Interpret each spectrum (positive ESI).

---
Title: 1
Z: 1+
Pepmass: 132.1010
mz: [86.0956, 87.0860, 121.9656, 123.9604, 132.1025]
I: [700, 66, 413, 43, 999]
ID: Ion C6H14NO2+, likely [M+H]+ of C6H13NO2; structure open. Likely class: Carboxylic acids and derivatives. Eluted at 456 s.
Chance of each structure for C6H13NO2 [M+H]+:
- Isoleucine, CCC(C)C(N)C(=O)O, p=0.30
- Leucine, CC(C)CC(N)C(=O)O, p=0.04
- not listed, p=0.66
Peak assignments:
- 132.1025 = C6H14NO2+ precursor
- 86.0956 = C5H12N+ loss of CH2O2

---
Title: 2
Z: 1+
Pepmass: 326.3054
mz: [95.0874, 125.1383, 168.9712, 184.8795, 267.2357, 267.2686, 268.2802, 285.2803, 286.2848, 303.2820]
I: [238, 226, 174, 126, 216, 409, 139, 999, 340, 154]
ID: Ion formula C20H40NO2+; adduct and structure open. Eluted at 496 s.
Peak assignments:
- 285.2803 = C18H37O2+ loss of C2H3N
- 267.2686 = C18H35O+ loss of C2H5NO

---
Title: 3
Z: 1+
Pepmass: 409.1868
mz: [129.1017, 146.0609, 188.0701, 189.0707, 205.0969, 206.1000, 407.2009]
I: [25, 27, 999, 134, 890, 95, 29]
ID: Ion formula C22H25N4O4+; adduct and structure open. Likely class: Indoles and derivatives. Eluted at 57 s.
Peak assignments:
- 205.0969 = C11H13N2O2+
- 188.0701 = C11H10NO2+

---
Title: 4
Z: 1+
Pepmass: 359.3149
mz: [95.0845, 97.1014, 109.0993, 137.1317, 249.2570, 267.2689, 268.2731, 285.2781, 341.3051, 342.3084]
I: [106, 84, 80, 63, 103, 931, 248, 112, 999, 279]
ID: Ion formula C21H43O4+; adduct and structure open. Likely class: Glycerolipids. Eluted at 470 s.
Peak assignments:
- 341.3051 = C21H41O3+ loss of H2O
- 285.2781 = C18H37O2+ loss of C3H6O2
- 267.2689 = C18H35O+ loss of C3H8O3
- 249.2570 = C18H33+ loss of C3H10O4
- 137.1317 = C10H17+
- 109.0993 = C8H13+
- 97.1014 = C7H13+
- 95.0845 = C7H11+

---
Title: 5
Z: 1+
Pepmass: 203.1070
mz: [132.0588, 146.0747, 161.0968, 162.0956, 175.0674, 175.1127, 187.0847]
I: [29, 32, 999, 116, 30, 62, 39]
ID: Ion formula C13H15O2+; adduct and structure open. Eluted at 366 s.
Peak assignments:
- 175.1127 = C12H15O+ loss of CO
- 161.0968 = C11H13O+ loss of C2H2O

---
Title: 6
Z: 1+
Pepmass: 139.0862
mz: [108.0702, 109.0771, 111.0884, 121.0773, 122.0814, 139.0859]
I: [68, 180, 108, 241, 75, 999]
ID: Ion C7H11N2O+, likely [M+H]+ of C7H10N2O; structure open. Eluted at 77 s.
Chance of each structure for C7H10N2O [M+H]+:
- (2-amino-3-methyl-4-pyridinyl)methanol, Cc1c(CO)ccnc1N, p=0.10
- 2-(6-methylpyrazin-2-yl)ethanol, Cc1cncc(CCO)n1, p=0.06
- (5-amino-6-methyl-3-pyridinyl)methanol, Cc1ncc(CO)cc1N, p=0.05
- not listed, p=0.79
Peak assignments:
- 139.0859 = C7H11N2O+ precursor
- 121.0773 = C7H9N2+ loss of H2O
- 109.0771 = C6H9N2+ loss of CH2O

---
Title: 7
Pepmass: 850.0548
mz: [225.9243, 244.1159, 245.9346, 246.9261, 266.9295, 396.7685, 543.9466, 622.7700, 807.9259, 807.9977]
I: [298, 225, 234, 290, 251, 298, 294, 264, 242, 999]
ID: No confident match or formula. Eluted at 355 s.

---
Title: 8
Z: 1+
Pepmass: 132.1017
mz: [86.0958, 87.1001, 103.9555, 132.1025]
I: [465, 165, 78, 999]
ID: Ion C6H14NO2+, likely [M+H]+ of C6H13NO2; structure open. Likely class: Carboxylic acids and derivatives. Eluted at 387 s.
Chance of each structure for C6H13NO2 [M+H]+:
- Isoleucine, CCC(C)C(N)C(=O)O, p=0.30
- Leucine, CC(C)CC(N)C(=O)O, p=0.04
- not listed, p=0.66
Peak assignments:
- 132.1025 = C6H14NO2+ precursor
- 86.0958 = C5H12N+ loss of CH2O2

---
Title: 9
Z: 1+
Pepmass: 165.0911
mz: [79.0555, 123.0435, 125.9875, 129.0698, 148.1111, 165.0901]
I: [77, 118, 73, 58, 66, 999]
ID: Ion C10H13O2+, likely [M+H]+ of C10H12O2; structure open. Eluted at 272 s.
Chance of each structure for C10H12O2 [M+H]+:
- Propyl benzoate, CCCOC(=O)c1ccccc1, p=0.48
- Isopropyl benzoate, CC(C)OC(=O)c1ccccc1, p=0.17
- Dihydrosafrole, CCCc1ccc2c(c1)OCO2, p=0.04
- not listed, p=0.31
Peak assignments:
- 165.0901 = C10H13O2+ precursor
- 129.0698 = C10H9+ loss of 2 H2O
- 123.0435 = C7H7O2+ loss of C3H6
- 79.0555 = C6H7+ loss of C4H6O2

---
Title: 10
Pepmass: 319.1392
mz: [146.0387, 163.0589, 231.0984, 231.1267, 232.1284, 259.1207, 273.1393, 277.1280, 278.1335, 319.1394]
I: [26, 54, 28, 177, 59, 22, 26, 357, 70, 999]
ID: Unassigned. Eluted at 227 s.

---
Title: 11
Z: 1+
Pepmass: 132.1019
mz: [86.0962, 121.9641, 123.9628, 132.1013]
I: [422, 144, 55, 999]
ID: Ion C6H14NO2+, likely [M+H]+ of C6H13NO2; structure open. Likely class: Carboxylic acids and derivatives. Eluted at 420 s.
Chance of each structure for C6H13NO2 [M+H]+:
- Isoleucine, CCC(C)C(N)C(=O)O, p=0.30
- Leucine, CC(C)CC(N)C(=O)O, p=0.04
- not listed, p=0.66
Peak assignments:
- 132.1013 = C6H14NO2+ precursor
- 86.0962 = C5H12N+ loss of CH2O2

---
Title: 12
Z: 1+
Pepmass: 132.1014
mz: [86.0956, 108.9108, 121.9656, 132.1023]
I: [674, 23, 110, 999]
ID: Ion C6H14NO2+, likely [M+H]+ of C6H13NO2; structure open. Likely class: Carboxylic acids and derivatives. Eluted at 330 s.
Chance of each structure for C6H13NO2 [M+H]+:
- Isoleucine, CCC(C)C(N)C(=O)O, p=0.30
- Leucine, CC(C)CC(N)C(=O)O, p=0.04
- not listed, p=0.66
Peak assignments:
- 132.1023 = C6H14NO2+ precursor
- 86.0956 = C5H12N+ loss of CH2O2

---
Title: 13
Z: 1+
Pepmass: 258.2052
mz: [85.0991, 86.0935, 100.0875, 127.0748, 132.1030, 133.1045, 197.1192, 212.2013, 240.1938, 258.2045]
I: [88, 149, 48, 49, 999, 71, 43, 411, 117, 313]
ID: Ion C14H28NO3+, likely [M+H]+ of C14H27NO3; structure open. Likely class: Carboxylic acids and derivatives. Eluted at 299 s.
Chance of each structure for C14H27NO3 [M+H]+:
- Leu-C8:0, CCCCCCCC(=O)NC(CC(C)C)C(=O)O, p=0.14
- 3-methyl-2-(octanoylamino)pentanoic acid, CCCCCCCC(=O)NC(C(=O)O)C(C)CC (in silico), p=0.06
- not listed, p=0.80
Peak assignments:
- 258.2045 = C14H28NO3+ precursor
- 240.1938 = C14H26NO2+ loss of H2O
- 212.2013 = C13H26NO+ loss of CH2O2
- 132.1030 = C6H14NO2+ loss of C8H14O
- 127.0748 = C7H11O2+ loss of C7H17NO
- 85.0991 = C6H13+ loss of C8H15NO3

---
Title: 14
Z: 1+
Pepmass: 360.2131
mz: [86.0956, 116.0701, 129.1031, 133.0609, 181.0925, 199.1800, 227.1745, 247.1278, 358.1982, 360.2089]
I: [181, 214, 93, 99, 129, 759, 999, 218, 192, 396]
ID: Ion C16H30N3O6+, likely [M+H]+ of C16H29N3O6; structure open. Eluted at 97 s.
Chance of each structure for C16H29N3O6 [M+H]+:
- Leu-Leu-Asp, CC(C)CC(N)C(=O)NC(CC(C)C)C(=O)NC(CC(=O)O)C(=O)O, p=0.11
- Ile-Ile-Asp, CCC(C)C(N)C(=O)NC(C(=O)NC(CC(=O)O)C(=O)O)C(C)CC, p=0.10
- Leu-Ile-Asp, CCC(C)C(NC(=O)C(N)CC(C)C)C(=O)NC(CC(=O)O)C(=O)O, p=0.10
- Ile-Leu-Asp, CCC(C)C(N)C(=O)NC(CC(C)C)C(=O)NC(CC(=O)O)C(=O)O, p=0.10
- not listed, p=0.59
Peak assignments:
- 360.2089 = C16H30N3O6+ precursor
- 247.1278 = C10H19N2O5+ loss of C6H11NO
- 227.1745 = C12H23N2O2+ loss of C4H7NO4
- 199.1800 = C11H23N2O+ loss of C5H7NO5
- 133.0609 = C4H9N2O3+
- 129.1031 = C6H13N2O+
- 116.0701 = C5H10NO2+
- 86.0956 = C5H12N+

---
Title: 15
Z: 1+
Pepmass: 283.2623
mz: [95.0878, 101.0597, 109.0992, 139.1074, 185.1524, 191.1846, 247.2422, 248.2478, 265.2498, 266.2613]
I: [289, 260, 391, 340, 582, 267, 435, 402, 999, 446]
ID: Ion formula C18H35O2+; adduct and structure open. Eluted at 383 s.
Chance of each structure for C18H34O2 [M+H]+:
- 5-tetradecyloxolan-2-one, CCCCCCCCCCCCCCC1CCC(=O)O1, p=0.09
- not listed, p=0.91
Peak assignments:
- 265.2498 = C18H33O+ loss of H2O
- 247.2422 = C18H31+ loss of 2 H2O
- 185.1524 = C11H21O2+ loss of C7H14
- 109.0992 = C8H13+ loss of C10H22O2
- 101.0597 = C5H9O2+ loss of C13H26

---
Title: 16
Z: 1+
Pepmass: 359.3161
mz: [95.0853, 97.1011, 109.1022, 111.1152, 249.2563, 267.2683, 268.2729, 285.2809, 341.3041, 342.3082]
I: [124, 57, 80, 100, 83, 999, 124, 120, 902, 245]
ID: Ion formula C21H43O4+; adduct and structure open. Likely class: Glycerolipids. Eluted at 472 s.
Peak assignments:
- 341.3041 = C21H41O3+ loss of H2O
- 285.2809 = C18H37O2+ loss of C3H6O2
- 267.2683 = C18H35O+ loss of C3H8O3
- 249.2563 = C18H33+ loss of C3H10O4
- 111.1152 = C8H15+
- 109.1022 = C8H13+
- 97.1011 = C7H13+
- 95.0853 = C7H11+

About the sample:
Source: Staphylococcus epidermidis
MS platform: maXis
Setting: healthy human skin isolate
Material: bacterial culture supernatant extract
Extract: methanol
Medium: Tryptic Soy Broth
Dataset: Staphylococcus healthy skin isolates
